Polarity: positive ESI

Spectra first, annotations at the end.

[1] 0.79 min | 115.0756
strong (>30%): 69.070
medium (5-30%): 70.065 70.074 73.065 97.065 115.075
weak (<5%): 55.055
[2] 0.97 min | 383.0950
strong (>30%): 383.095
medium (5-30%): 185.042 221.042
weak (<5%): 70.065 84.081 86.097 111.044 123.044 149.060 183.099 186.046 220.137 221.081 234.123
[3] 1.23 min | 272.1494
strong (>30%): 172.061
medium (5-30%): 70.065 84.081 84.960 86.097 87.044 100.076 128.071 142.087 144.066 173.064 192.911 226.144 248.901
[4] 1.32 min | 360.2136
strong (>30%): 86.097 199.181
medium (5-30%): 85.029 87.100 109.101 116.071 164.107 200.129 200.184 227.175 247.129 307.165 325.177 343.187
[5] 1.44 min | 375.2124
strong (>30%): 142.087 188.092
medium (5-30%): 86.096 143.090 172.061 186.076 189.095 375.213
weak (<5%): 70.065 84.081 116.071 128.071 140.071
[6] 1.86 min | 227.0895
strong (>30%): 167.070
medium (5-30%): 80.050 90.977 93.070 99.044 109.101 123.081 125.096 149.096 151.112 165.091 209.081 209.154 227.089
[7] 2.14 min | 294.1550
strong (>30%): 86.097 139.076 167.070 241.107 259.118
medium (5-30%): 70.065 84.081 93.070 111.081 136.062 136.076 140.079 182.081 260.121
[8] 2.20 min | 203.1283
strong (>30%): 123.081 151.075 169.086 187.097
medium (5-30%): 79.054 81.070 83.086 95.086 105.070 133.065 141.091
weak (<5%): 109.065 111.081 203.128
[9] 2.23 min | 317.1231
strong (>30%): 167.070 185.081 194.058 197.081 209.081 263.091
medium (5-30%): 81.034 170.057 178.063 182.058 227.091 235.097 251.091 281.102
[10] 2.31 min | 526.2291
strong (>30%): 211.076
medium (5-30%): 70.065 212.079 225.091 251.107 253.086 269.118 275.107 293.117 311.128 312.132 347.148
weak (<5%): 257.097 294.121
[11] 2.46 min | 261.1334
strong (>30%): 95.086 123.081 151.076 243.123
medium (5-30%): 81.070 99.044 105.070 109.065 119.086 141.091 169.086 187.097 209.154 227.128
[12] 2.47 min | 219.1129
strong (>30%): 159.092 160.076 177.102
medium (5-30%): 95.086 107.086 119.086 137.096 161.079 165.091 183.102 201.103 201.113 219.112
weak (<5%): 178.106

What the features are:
1 (115.0756): Likely formula C6H10O2 ([M+H]+, ion C6H11O2+). Class: Lactones.
Assigned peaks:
69.070 = C5H9+ (CH2O2 lost)
73.065 = C4H9O+ (C2H2O lost)
97.065 = C6H9O+ (H2O lost)
115.075 = precursor
Structure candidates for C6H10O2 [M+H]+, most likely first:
Caprolactone, O=C1CCCCCO1 0.31
5-Hexanolide, CC1CCCC(=O)O1 0.05
Gamma-Caprolactone, CCC1CCC(=O)O1 0.04
not listed 0.60
2 (383.0950): Likely formula C15H20O10 ([M+Na]+, ion C15H20NaO10+).
Assigned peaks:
111.044 = C6H7O2+
123.044 = C7H7O2+
149.060 = C9H9O2+
183.099 = C8H16NaO3+
185.042 = C6H10NaO5+
221.042 = C9H10NaO5+
221.081 = C12H13O4+
383.095 = precursor
Structure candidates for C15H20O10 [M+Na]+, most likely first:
Benzoic acid + 1O, 2MeO, O-Hex, COc1cc(C(=O)OC2OC(CO)C(O)C(O)C2O)cc(OC)c1O 0.07
Glucosyringic acid, COc1cc(C(=O)O)cc(OC)c1OC1OC(CO)C(O)C(O)C1O 0.07
not listed 0.86
3 (272.1494): Ion formula C13H22NO5+; adduct and structure open. Class: Carboxylic acids and derivatives. (p = 0.96).
Assigned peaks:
70.065 = C4H8N+
84.081 = C5H10N+
86.097 = C5H12N+
87.044 = C4H7O2+
100.076 = C5H10NO+
128.071 = C6H10NO2+
142.087 = C7H12NO2+
144.066 = C6H10NO3+
172.061 = C7H10NO4+
226.144 = C12H20NO3+ (CH2O2 lost)
4 (360.2136): Likely formula C16H29N3O6 ([M+H]+, ion C16H30N3O6+). (p = 0.92).
Assigned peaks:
85.029 = C4H5O2+
86.097 = C5H12N+
109.101 = C8H13+
116.071 = C5H10NO2+
164.107 = C10H14NO+
199.181 = C11H23N2O+
200.129 = C10H18NO3+
227.175 = C12H23N2O2+
247.129 = C10H19N2O5+
307.165 = C16H23N2O4+ (2 H2O + NH3 lost)
325.177 = C16H25N2O5+ (H2O + NH3 lost)
343.187 = C16H27N2O6+ (NH3 lost)
5 (375.2124): Tentative composition C17H31N2O7+. Another ion of the same compound would help confirm this. (p = 0.60).
Assigned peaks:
70.065 = C4H8N+
86.096 = C5H12N+
128.071 = C6H10NO2+
140.071 = C7H10NO2+
142.087 = C7H12NO2+
172.061 = C7H10NO4+
186.076 = C8H12NO4+
188.092 = C8H14NO4+
375.213 = precursor
6 (227.0895): Likely formula C9H16O5 ([M+Na]+, ion C9H16NaO5+). Another ion of the same compound would help confirm this.
Assigned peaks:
93.070 = C7H9+
99.044 = C5H7O2+
109.101 = C8H13+
123.081 = C8H11O+
125.096 = C8H13O+
167.070 = C9H11O3+ (H5NaO2 lost)
227.089 = precursor
7 (294.1550): Ion formula C12H24NO7+; adduct and structure open. (p = 1.00).
Assigned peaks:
93.070 = C7H9+
111.081 = C7H11O+
139.076 = C8H11O2+
167.070 = C9H11O3+
182.081 = C9H12NO3+
241.107 = C12H17O5+ (2 H2O + NH3 lost)
259.118 = C12H19O6+ (H2O + NH3 lost)
8 (203.1283): Ion formula C10H19O4+; adduct and structure open.
Assigned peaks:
79.054 = C6H7+
81.070 = C6H9+
83.086 = C6H11+
95.086 = C7H11+
105.070 = C8H9+ (C2H10O4 lost)
109.065 = C7H9O+ (C3H10O3 lost)
111.081 = C7H11O+ (C3H8O3 lost)
123.081 = C8H11O+ (C2H8O3 lost)
133.065 = C9H9O+ (CH10O3 lost)
141.091 = C8H13O2+ (C2H6O2 lost)
151.075 = C9H11O2+ (CH8O2 lost)
169.086 = C9H13O3+ (CH6O lost)
187.097 = C9H15O4+ (CH4 lost)
203.128 = precursor
9 (317.1231): C14H21O8+ fits the precursor and fragments; [M+H]+ of C14H20O8. Structure not assigned.
Assigned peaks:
81.034 = C5H5O+
167.070 = C9H11O3+
170.057 = C8H10O4+•
178.063 = C10H10O3+•
182.058 = C9H10O4+•
185.081 = C9H13O4+
194.058 = C10H10O4+•
197.081 = C10H13O4+
209.081 = C11H13O4+
227.091 = C11H15O5+ (C3H6O3 lost)
235.097 = C13H15O4+ (CH6O4 lost)
251.091 = C13H15O5+ (CH6O3 lost)
263.091 = C14H15O5+ (3 H2O lost)
281.102 = C14H17O6+ (2 H2O lost)
10 (526.2291): Likely formula C25H32O11 ([M+NH4]+, ion C25H36NO11+). Class: Diarylheptanoids.
Assigned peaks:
211.076 = C14H11O2+
225.091 = C15H13O2+
251.107 = C17H15O2+
253.086 = C16H13O3+
257.097 = C19H13O+
269.118 = C17H17O3+
275.107 = C19H15O2+
11 (261.1334): Likely formula C12H20O6 ([M+H]+, ion C12H21O6+). (p = 0.79).
Assigned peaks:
81.070 = C6H9+
95.086 = C7H11+
99.044 = C5H7O2+
105.070 = C8H9+
109.065 = C7H9O+
119.086 = C9H11+
123.081 = C8H11O+
141.091 = C8H13O2+
151.076 = C9H11O2+
169.086 = C9H13O3+ (C3H8O3 lost)
187.097 = C9H15O4+ (C3H6O2 lost)
243.123 = C12H19O5+ (H2O lost)
12 (219.1129): Likely formula C12H14N2O2 ([M+H]+, ion C12H15N2O2+). Class: Indoles and derivatives. (p = 0.97).
Assigned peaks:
95.086 = C7H11+
107.086 = C8H11+
119.086 = C9H11+
137.096 = C9H13O+ (C3H2N2O lost)
159.092 = C10H11N2+ (C2H4O2 lost)
160.076 = C10H10NO+ (C2H5NO lost)
165.091 = C10H13O2+ (C2H2N2 lost)
177.102 = C10H13N2O+ (C2H2O lost)
201.103 = C12H13N2O+ (H2O lost)
219.112 = precursor
Structure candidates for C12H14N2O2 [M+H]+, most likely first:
N-Acetylserotonin, CC(=O)NCCc1c[nH]c2ccc(O)cc12 0.22
CC(=O)N1c2ccccc2C2(O)CCNC12 0.05
N-[2-(2-oxo-1,3-dihydroindol-3-yl)ethyl]acetamide, CC(=O)NCCC1C(=O)Nc2ccccc21 0.05
3a-acetoxyl-1,2,3,3a,8,8a-hexahydropyrrolo-[2,3-b]indol, CC(=O)OC12CCNC1Nc1ccccc12 0.04
not listed 0.64
